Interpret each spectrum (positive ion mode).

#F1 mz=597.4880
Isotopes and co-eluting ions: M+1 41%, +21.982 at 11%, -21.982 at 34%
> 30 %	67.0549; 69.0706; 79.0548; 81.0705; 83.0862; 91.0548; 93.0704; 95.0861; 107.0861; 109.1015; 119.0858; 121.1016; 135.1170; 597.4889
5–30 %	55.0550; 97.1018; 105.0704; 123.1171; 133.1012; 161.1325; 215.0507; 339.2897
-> The ion is C39H65O4+. Likely class: Glycerolipids. Confidence 1.00. Observed at 13.7 min.
Fragment ions: 597.4889 precursor; 339.2897 C21H39O3+; 161.1325 C12H17+; 135.1170 C10H15+; 133.1012 C10H13+; 123.1171 C9H15+; 121.1016 C9H13+; 119.0858 C9H11+; 109.1015 C8H13+; 107.0861 C8H11+; 105.0704 C8H9+; 97.1018 C7H13+; 95.0861 C7H11+; 93.0704 C7H9+; 91.0548 C7H7+; 83.0862 C6H11+; 81.0705 C6H9+; 79.0548 C6H7+; 69.0706 C5H9+; 67.0549 C5H7+; 55.0550 C4H7+

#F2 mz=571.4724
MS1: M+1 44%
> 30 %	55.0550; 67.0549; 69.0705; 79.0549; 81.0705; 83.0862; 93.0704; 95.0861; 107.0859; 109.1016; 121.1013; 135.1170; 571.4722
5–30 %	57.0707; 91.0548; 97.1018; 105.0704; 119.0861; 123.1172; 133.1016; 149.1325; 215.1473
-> The ion is C37H63O4+. Likely class: Glycerolipids. Confidence 0.93. Observed at 13.9 min.
Fragment ions: 571.4722 precursor; 149.1325 C11H17+; 135.1170 C10H15+; 133.1016 C10H13+; 123.1172 C9H15+; 121.1013 C9H13+; 119.0861 C9H11+; 109.1016 C8H13+; 107.0859 C8H11+; 105.0704 C8H9+; 97.1018 C7H13+; 95.0861 C7H11+; 93.0704 C7H9+; 91.0548 C7H7+; 83.0862 C6H11+; 81.0705 C6H9+; 79.0549 C6H7+; 69.0705 C5H9+; 67.0549 C5H7+; 57.0707 C4H9+; 55.0550 C4H7+

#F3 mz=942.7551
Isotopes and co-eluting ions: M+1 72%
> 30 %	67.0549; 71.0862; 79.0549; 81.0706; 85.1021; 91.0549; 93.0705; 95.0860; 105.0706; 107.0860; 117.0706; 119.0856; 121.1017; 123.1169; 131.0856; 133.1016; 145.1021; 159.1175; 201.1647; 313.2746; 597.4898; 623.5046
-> Ion C61H100NO6+, likely [M+NH4]+ of C61H96O6; structure open. Likely class: Glycerolipids. Confidence 0.96. Observed at 13.9 min.
Fragment ions: 623.5046 C41H67O4+; 597.4898 C39H65O4+; 313.2746 C19H37O3+; 201.1647 C15H21+; 159.1175 C12H15+; 145.1021 C11H13+; 133.1016 C10H13+; 131.0856 C10H11+; 123.1169 C9H15+; 121.1017 C9H13+; 119.0856 C9H11+; 117.0706 C9H9+; 107.0860 C8H11+; 105.0706 C8H9+; 95.0860 C7H11+; 93.0705 C7H9+; 91.0549 C7H7+; 85.1021 C6H13+; 81.0706 C6H9+; 79.0549 C6H7+; 71.0862 C5H11+; 67.0549 C5H7+

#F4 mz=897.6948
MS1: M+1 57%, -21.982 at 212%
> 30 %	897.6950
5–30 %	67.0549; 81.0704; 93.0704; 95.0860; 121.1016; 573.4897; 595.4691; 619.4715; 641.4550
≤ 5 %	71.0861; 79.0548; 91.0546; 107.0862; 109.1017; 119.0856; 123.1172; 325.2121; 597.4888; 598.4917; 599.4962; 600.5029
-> Best ion formula, uncertain: C57H94NaO6+. Observed at 13.8 min.
Fragment ions: 897.6950 precursor; 641.4550 C41H62NaO4+; 619.4715 C39H64NaO4+; 123.1172 C9H15+; 121.1016 C9H13+; 119.0856 C9H11+; 109.1017 C8H13+; 107.0862 C8H11+; 95.0860 C7H11+; 93.0704 C7H9+; 91.0546 C7H7+; 81.0704 C6H9+; 79.0548 C6H7+; 71.0861 C5H11+; 67.0549 C5H7+

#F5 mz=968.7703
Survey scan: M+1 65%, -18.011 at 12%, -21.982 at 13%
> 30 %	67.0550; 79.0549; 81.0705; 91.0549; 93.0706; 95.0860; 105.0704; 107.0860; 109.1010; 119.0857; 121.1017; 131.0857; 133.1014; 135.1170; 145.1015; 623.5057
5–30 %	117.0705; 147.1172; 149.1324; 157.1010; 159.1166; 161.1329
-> Ion C63H102NO6+, likely [M+NH4]+ of C63H98O6; structure open. Likely class: Glycerolipids. Confidence 0.98. Observed at 13.6 min.
Fragment ions: 623.5057 C41H67O4+; 161.1329 C12H17+; 159.1166 C12H15+; 157.1010 C12H13+; 149.1324 C11H17+; 147.1172 C11H15+; 145.1015 C11H13+; 135.1170 C10H15+; 133.1014 C10H13+; 131.0857 C10H11+; 121.1017 C9H13+; 119.0857 C9H11+; 117.0705 C9H9+; 109.1010 C8H13+; 107.0860 C8H11+; 105.0704 C8H9+; 95.0860 C7H11+; 93.0706 C7H9+; 91.0549 C7H7+; 81.0705 C6H9+; 79.0549 C6H7+; 67.0550 C5H7+

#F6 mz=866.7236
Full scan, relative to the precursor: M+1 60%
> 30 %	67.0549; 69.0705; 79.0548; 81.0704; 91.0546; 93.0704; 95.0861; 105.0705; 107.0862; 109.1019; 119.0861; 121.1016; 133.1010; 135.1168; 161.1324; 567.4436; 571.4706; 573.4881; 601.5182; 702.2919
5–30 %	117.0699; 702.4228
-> Lipid: TG 52:7 (C55H92O6, [M+NH4]+). Observed at 13.8 min.
Fragment ions: 573.4881 C37H65O4+; 567.4436 C37H59O4+; 161.1324 C12H17+; 135.1168 C10H15+; 133.1010 C10H13+; 121.1016 C9H13+; 119.0861 C9H11+; 117.0699 C9H9+; 109.1019 C8H13+; 107.0862 C8H11+; 105.0705 C8H9+; 95.0861 C7H11+; 93.0704 C7H9+; 91.0546 C7H7+; 81.0704 C6H9+; 79.0548 C6H7+; 69.0705 C5H9+; 67.0549 C5H7+

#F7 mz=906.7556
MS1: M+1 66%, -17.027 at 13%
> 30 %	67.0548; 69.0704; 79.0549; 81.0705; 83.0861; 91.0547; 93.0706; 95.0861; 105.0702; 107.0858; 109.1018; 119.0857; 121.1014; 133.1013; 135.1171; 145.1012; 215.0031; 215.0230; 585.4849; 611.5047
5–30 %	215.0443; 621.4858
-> The ion is C58H100NO6+. Likely class: Glycerolipids. Confidence 0.99. Observed at 13.8 min.
Fragment ions: 611.5047 C40H67O4+; 215.0443 C8H9NO6+•; 145.1012 C11H13+; 135.1171 C10H15+; 133.1013 C10H13+; 121.1014 C9H13+; 119.0857 C9H11+; 109.1018 C8H13+; 107.0858 C8H11+; 105.0702 C8H9+; 95.0861 C7H11+; 93.0706 C7H9+; 91.0547 C7H7+; 83.0861 C6H11+; 81.0705 C6H9+; 79.0549 C6H7+; 69.0704 C5H9+; 67.0548 C5H7+

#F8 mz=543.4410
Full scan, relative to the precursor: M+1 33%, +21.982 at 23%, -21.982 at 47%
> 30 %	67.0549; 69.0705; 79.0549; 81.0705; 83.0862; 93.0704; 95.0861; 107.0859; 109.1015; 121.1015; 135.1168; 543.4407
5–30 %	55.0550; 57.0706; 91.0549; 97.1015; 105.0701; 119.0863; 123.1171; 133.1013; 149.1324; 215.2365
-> The ion is C35H59O4+. Likely class: Glycerolipids. Confidence 0.99. Observed at 13.8 min.
Fragment ions: 543.4407 precursor; 149.1324 C11H17+; 135.1168 C10H15+; 133.1013 C10H13+; 123.1171 C9H15+; 121.1015 C9H13+; 119.0863 C9H11+; 109.1015 C8H13+; 107.0859 C8H11+; 105.0701 C8H9+; 97.1015 C7H13+; 95.0861 C7H11+; 93.0704 C7H9+; 91.0549 C7H7+; 83.0862 C6H11+; 81.0705 C6H9+; 79.0549 C6H7+; 69.0705 C5H9+; 67.0549 C5H7+; 57.0706 C4H9+; 55.0550 C4H7+

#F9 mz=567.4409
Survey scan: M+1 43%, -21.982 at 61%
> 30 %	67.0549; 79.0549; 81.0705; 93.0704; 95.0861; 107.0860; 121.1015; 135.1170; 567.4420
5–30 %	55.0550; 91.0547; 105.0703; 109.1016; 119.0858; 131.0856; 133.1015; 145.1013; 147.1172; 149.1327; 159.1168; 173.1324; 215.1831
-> The ion is C37H59O4+. Confidence 0.99. Observed at 13.6 min.
Fragment ions: 567.4420 precursor; 173.1324 C13H17+; 159.1168 C12H15+; 149.1327 C11H17+; 147.1172 C11H15+; 145.1013 C11H13+; 135.1170 C10H15+; 133.1015 C10H13+; 131.0856 C10H11+; 121.1015 C9H13+; 119.0858 C9H11+; 109.1016 C8H13+; 107.0860 C8H11+; 105.0703 C8H9+; 95.0861 C7H11+; 93.0704 C7H9+; 91.0547 C7H7+; 81.0705 C6H9+; 79.0549 C6H7+; 67.0549 C5H7+; 55.0550 C4H7+

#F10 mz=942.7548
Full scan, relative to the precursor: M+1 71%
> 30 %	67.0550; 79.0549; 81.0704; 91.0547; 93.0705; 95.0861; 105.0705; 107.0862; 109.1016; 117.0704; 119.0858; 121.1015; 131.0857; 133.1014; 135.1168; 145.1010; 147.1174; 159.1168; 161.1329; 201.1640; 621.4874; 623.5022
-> Level 3: TG 58:11 | C61H96O6 | [M+NH4]+. Only the total of carbons and double bonds is known. Observed at 13.5 min.
Fragment ions: 201.1640 C15H21+; 161.1329 C12H17+; 159.1168 C12H15+; 147.1174 C11H15+; 145.1010 C11H13+; 135.1168 C10H15+; 133.1014 C10H13+; 131.0857 C10H11+; 121.1015 C9H13+; 119.0858 C9H11+; 117.0704 C9H9+; 109.1016 C8H13+; 107.0862 C8H11+; 105.0705 C8H9+; 95.0861 C7H11+; 93.0705 C7H9+; 91.0547 C7H7+; 81.0704 C6H9+; 79.0549 C6H7+; 67.0550 C5H7+

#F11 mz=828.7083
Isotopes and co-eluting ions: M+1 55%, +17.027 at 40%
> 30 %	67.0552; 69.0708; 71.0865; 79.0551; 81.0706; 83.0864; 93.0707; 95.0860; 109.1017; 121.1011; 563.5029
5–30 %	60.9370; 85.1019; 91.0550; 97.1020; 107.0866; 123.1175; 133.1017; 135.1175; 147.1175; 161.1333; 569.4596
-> Level 3: TG 49:5 | C52H90O6 | [M+NH4]+. Only the total of carbons and double bonds is known. Observed at 13.8 min.
Fragment ions: 569.4596 C37H61O4+; 161.1333 C12H17+; 147.1175 C11H15+; 135.1175 C10H15+; 133.1017 C10H13+; 123.1175 C9H15+; 121.1011 C9H13+; 109.1017 C8H13+; 107.0866 C8H11+; 97.1020 C7H13+; 95.0860 C7H11+; 93.0707 C7H9+; 91.0550 C7H7+; 85.1019 C6H13+; 83.0864 C6H11+; 81.0706 C6H9+; 79.0551 C6H7+; 71.0865 C5H11+; 69.0708 C5H9+; 67.0552 C5H7+

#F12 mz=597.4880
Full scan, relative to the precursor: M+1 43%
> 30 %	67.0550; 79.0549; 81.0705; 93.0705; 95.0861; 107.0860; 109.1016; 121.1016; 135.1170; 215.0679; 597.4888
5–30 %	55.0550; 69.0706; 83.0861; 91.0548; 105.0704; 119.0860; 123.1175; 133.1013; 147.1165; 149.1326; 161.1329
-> The ion is C39H65O4+. Likely class: Glycerolipids. Confidence 1.00. Observed at 13.5 min.
Fragment ions: 597.4888 precursor; 161.1329 C12H17+; 149.1326 C11H17+; 147.1165 C11H15+; 135.1170 C10H15+; 133.1013 C10H13+; 123.1175 C9H15+; 121.1016 C9H13+; 119.0860 C9H11+; 109.1016 C8H13+; 107.0860 C8H11+; 105.0704 C8H9+; 95.0861 C7H11+; 93.0705 C7H9+; 91.0548 C7H7+; 83.0861 C6H11+; 81.0705 C6H9+; 79.0549 C6H7+; 69.0706 C5H9+; 67.0550 C5H7+; 55.0550 C4H7+

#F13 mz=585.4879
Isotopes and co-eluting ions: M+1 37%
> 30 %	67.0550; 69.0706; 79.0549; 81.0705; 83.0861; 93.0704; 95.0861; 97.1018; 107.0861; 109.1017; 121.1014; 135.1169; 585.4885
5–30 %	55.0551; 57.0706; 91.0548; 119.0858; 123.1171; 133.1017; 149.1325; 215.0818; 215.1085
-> The ion is C38H65O4+. Likely class: Glycerolipids. Confidence 0.98. Observed at 13.6 min.
Fragment ions: 585.4885 precursor; 215.1085 C14H15O2+; 149.1325 C11H17+; 135.1169 C10H15+; 133.1017 C10H13+; 123.1171 C9H15+; 121.1014 C9H13+; 119.0858 C9H11+; 109.1017 C8H13+; 107.0861 C8H11+; 97.1018 C7H13+; 95.0861 C7H11+; 93.0704 C7H9+; 91.0548 C7H7+; 83.0861 C6H11+; 81.0705 C6H9+; 79.0549 C6H7+; 69.0706 C5H9+; 67.0550 C5H7+; 57.0706 C4H9+; 55.0551 C4H7+

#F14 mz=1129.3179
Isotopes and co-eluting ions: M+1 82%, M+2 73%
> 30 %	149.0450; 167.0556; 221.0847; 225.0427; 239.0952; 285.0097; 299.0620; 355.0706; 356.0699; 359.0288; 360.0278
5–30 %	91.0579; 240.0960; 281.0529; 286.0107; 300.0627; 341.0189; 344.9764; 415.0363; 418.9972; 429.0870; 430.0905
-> Unknown. Observed at 13.5 min.

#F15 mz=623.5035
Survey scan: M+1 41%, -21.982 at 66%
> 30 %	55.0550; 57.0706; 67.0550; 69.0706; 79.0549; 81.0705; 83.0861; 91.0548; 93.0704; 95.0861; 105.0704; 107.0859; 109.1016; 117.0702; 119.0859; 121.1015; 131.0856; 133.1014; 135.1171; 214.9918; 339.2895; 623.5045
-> Ion C41H67O4+, likely [M+H-H2O]+ of C41H68O5; structure open. Likely class: Glycerolipids. Confidence 0.90. Observed at 13.8 min.
Fragment ions: 623.5045 precursor; 339.2895 C21H39O3+; 135.1171 C10H15+; 133.1014 C10H13+; 131.0856 C10H11+; 121.1015 C9H13+; 119.0859 C9H11+; 117.0702 C9H9+; 109.1016 C8H13+; 107.0859 C8H11+; 105.0704 C8H9+; 95.0861 C7H11+; 93.0704 C7H9+; 91.0548 C7H7+; 83.0861 C6H11+; 81.0705 C6H9+; 79.0549 C6H7+; 69.0706 C5H9+; 67.0550 C5H7+; 57.0706 C4H9+; 55.0550 C4H7+

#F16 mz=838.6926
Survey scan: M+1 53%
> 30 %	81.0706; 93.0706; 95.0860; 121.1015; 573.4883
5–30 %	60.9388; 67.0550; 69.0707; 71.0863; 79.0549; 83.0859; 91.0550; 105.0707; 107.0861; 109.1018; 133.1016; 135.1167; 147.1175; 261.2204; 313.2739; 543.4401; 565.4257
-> [M+NH4]+ of TG 50:7, C53H88O6 (rule-based lipid annotation). Sum composition; the individual chains are not resolved. Observed at 13.5 min.
Fragment ions: 573.4883 C37H65O4+; 565.4257 C37H57O4+; 313.2739 C19H37O3+; 147.1175 C11H15+; 135.1167 C10H15+; 133.1016 C10H13+; 121.1015 C9H13+; 109.1018 C8H13+; 107.0861 C8H11+; 105.0707 C8H9+; 95.0860 C7H11+; 93.0706 C7H9+; 91.0550 C7H7+; 83.0859 C6H11+; 81.0706 C6H9+; 79.0549 C6H7+; 71.0863 C5H11+; 69.0707 C5H9+; 67.0550 C5H7+

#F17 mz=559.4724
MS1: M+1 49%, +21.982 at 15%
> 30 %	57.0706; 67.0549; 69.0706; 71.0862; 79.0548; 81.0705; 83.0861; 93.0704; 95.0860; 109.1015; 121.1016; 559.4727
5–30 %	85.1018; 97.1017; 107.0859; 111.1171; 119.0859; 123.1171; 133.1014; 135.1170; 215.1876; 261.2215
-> Best ion formula, uncertain: C36H63O4+. Confidence 0.82. Observed at 13.9 min.
Fragment ions: 559.4727 precursor; 261.2215 C18H29O+; 135.1170 C10H15+; 133.1014 C10H13+; 123.1171 C9H15+; 121.1016 C9H13+; 119.0859 C9H11+; 111.1171 C8H15+; 109.1015 C8H13+; 107.0859 C8H11+; 97.1017 C7H13+; 95.0860 C7H11+; 93.0704 C7H9+; 85.1018 C6H13+; 83.0861 C6H11+; 81.0705 C6H9+; 79.0548 C6H7+; 71.0862 C5H11+; 69.0706 C5H9+; 67.0549 C5H7+; 57.0706 C4H9+

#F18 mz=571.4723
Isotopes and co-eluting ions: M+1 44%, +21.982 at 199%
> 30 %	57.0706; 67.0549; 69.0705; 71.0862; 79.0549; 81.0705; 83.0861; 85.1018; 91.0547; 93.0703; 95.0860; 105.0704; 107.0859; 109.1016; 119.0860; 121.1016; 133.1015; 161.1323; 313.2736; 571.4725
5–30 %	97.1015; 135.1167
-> The ion is C35H64NaO4+. Another ion of the same compound would help confirm this. Confidence 0.98. Observed at 13.7 min.
Fragment ions: 571.4725 precursor; 161.1323 C12H17+; 135.1167 C10H15+; 133.1015 C10H13+; 121.1016 C9H13+; 119.0860 C9H11+; 109.1016 C8H13+; 107.0859 C8H11+; 105.0704 C8H9+; 97.1015 C7H13+; 95.0860 C7H11+; 93.0703 C7H9+; 91.0547 C7H7+; 85.1018 C6H13+; 83.0861 C6H11+; 81.0705 C6H9+; 79.0549 C6H7+; 71.0862 C5H11+; 69.0705 C5H9+; 67.0549 C5H7+; 57.0706 C4H9+

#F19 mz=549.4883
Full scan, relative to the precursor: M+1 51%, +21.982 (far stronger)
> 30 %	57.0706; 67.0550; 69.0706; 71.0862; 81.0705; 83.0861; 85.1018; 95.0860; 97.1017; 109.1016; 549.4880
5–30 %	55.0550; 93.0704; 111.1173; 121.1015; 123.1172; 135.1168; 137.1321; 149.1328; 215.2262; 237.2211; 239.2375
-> The ion is C35H65O4+. Likely class: Glycerolipids. Confidence 1.00. Observed at 13.7 min.
Fragment ions: 549.4880 precursor; 239.2375 C16H31O+; 149.1328 C11H17+; 137.1321 C10H17+; 135.1168 C10H15+; 123.1172 C9H15+; 121.1015 C9H13+; 111.1173 C8H15+; 109.1016 C8H13+; 97.1017 C7H13+; 95.0860 C7H11+; 93.0704 C7H9+; 85.1018 C6H13+; 83.0861 C6H11+; 81.0705 C6H9+; 71.0862 C5H11+; 69.0706 C5H9+; 67.0550 C5H7+; 57.0706 C4H9+; 55.0550 C4H7+

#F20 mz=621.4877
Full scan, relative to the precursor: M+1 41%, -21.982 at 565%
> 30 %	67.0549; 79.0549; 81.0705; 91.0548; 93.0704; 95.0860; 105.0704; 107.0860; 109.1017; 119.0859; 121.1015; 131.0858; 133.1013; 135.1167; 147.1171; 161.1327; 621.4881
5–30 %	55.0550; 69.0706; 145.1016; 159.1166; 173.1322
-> Ion C41H65O4+, likely [M+H-H2O]+ of C41H66O5; structure open. Likely class: Glycerolipids. Confidence 0.91. Observed at 13.6 min.
Fragment ions: 621.4881 precursor; 173.1322 C13H17+; 161.1327 C12H17+; 159.1166 C12H15+; 147.1171 C11H15+; 145.1016 C11H13+; 135.1167 C10H15+; 133.1013 C10H13+; 131.0858 C10H11+; 121.1015 C9H13+; 119.0859 C9H11+; 109.1017 C8H13+; 107.0860 C8H11+; 105.0704 C8H9+; 95.0860 C7H11+; 93.0704 C7H9+; 91.0548 C7H7+; 81.0705 C6H9+; 79.0549 C6H7+; 69.0706 C5H9+; 67.0549 C5H7+; 55.0550 C4H7+

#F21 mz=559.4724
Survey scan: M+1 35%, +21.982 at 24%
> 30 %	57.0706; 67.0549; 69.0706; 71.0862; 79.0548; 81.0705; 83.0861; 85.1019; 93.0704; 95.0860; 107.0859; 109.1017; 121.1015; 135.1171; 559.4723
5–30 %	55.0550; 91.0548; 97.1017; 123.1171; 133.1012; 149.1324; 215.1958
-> Best ion formula, uncertain: C36H63O4+. Confidence 0.82. Observed at 13.4 min.
Fragment ions: 559.4723 precursor; 149.1324 C11H17+; 135.1171 C10H15+; 133.1012 C10H13+; 123.1171 C9H15+; 121.1015 C9H13+; 109.1017 C8H13+; 107.0859 C8H11+; 97.1017 C7H13+; 95.0860 C7H11+; 93.0704 C7H9+; 91.0548 C7H7+; 85.1019 C6H13+; 83.0861 C6H11+; 81.0705 C6H9+; 79.0548 C6H7+; 71.0862 C5H11+; 69.0706 C5H9+; 67.0549 C5H7+; 57.0706 C4H9+; 55.0550 C4H7+

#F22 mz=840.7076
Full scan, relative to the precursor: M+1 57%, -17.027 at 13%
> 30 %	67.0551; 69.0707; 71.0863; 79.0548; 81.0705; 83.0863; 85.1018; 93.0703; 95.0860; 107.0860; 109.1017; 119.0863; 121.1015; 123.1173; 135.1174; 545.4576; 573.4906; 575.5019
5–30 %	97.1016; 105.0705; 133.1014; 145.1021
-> Lipid: TG 50:6 (C53H90O6, [M+NH4]+). Observed at 13.9 min.
Fragment ions: 573.4906 C37H65O4+; 545.4576 C35H61O4+; 145.1021 C11H13+; 135.1174 C10H15+; 133.1014 C10H13+; 123.1173 C9H15+; 121.1015 C9H13+; 119.0863 C9H11+; 109.1017 C8H13+; 107.0860 C8H11+; 105.0705 C8H9+; 97.1016 C7H13+; 95.0860 C7H11+; 93.0703 C7H9+; 85.1018 C6H13+; 83.0863 C6H11+; 81.0705 C6H9+; 79.0548 C6H7+; 71.0863 C5H11+; 69.0707 C5H9+; 67.0551 C5H7+

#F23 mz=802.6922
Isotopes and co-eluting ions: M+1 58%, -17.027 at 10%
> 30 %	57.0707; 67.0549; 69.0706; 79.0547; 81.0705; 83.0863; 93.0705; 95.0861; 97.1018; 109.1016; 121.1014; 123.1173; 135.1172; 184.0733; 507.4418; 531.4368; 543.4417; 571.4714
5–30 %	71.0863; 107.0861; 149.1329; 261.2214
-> triacylglycerol; TG 47:4; C50H88O6; [M+NH4]+. Observed at 13.5 min.
Fragment ions: 543.4417 C35H59O4+; 507.4418 C32H59O4+; 261.2214 C18H29O+; 149.1329 C11H17+; 135.1172 C10H15+; 123.1173 C9H15+; 121.1014 C9H13+; 109.1016 C8H13+; 107.0861 C8H11+; 97.1018 C7H13+; 95.0861 C7H11+; 93.0705 C7H9+; 83.0863 C6H11+; 81.0705 C6H9+; 79.0547 C6H7+; 71.0863 C5H11+; 69.0706 C5H9+; 67.0549 C5H7+; 57.0707 C4H9+

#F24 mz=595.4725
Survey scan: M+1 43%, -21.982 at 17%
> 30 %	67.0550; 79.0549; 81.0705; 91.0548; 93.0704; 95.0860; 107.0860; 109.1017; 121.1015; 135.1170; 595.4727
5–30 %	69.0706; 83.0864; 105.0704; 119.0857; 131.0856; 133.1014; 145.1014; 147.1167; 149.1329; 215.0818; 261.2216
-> The ion is C39H63O4+. Likely class: Glycerolipids. Confidence 1.00. Observed at 13.5 min.
Fragment ions: 595.4727 precursor; 261.2216 C18H29O+; 149.1329 C11H17+; 147.1167 C11H15+; 145.1014 C11H13+; 135.1170 C10H15+; 133.1014 C10H13+; 131.0856 C10H11+; 121.1015 C9H13+; 119.0857 C9H11+; 109.1017 C8H13+; 107.0860 C8H11+; 105.0704 C8H9+; 95.0860 C7H11+; 93.0704 C7H9+; 91.0548 C7H7+; 83.0864 C6H11+; 81.0705 C6H9+; 79.0549 C6H7+; 69.0706 C5H9+; 67.0550 C5H7+

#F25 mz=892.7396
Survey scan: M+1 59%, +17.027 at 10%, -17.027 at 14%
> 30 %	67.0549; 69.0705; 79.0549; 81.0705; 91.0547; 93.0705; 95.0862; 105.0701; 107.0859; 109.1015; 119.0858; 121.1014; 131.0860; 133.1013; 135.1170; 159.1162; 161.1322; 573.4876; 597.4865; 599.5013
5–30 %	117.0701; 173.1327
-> Level 3: TG 54:8 | C57H94O6 | [M+NH4]+. Observed at 13.9 min.
Fragment ions: 173.1327 C13H17+; 161.1322 C12H17+; 135.1170 C10H15+; 133.1013 C10H13+; 131.0860 C10H11+; 121.1014 C9H13+; 119.0858 C9H11+; 117.0701 C9H9+; 109.1015 C8H13+; 107.0859 C8H11+; 105.0701 C8H9+; 95.0862 C7H11+; 93.0705 C7H9+; 91.0547 C7H7+; 81.0705 C6H9+; 79.0549 C6H7+; 69.0705 C5H9+; 67.0549 C5H7+

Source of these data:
Sample origin: Danio rerio
Acquired on: Thermo Q Exactive HF-X Orbitrap
Material: muscle
Time: 4 weeks
Genotype: wild type
Method: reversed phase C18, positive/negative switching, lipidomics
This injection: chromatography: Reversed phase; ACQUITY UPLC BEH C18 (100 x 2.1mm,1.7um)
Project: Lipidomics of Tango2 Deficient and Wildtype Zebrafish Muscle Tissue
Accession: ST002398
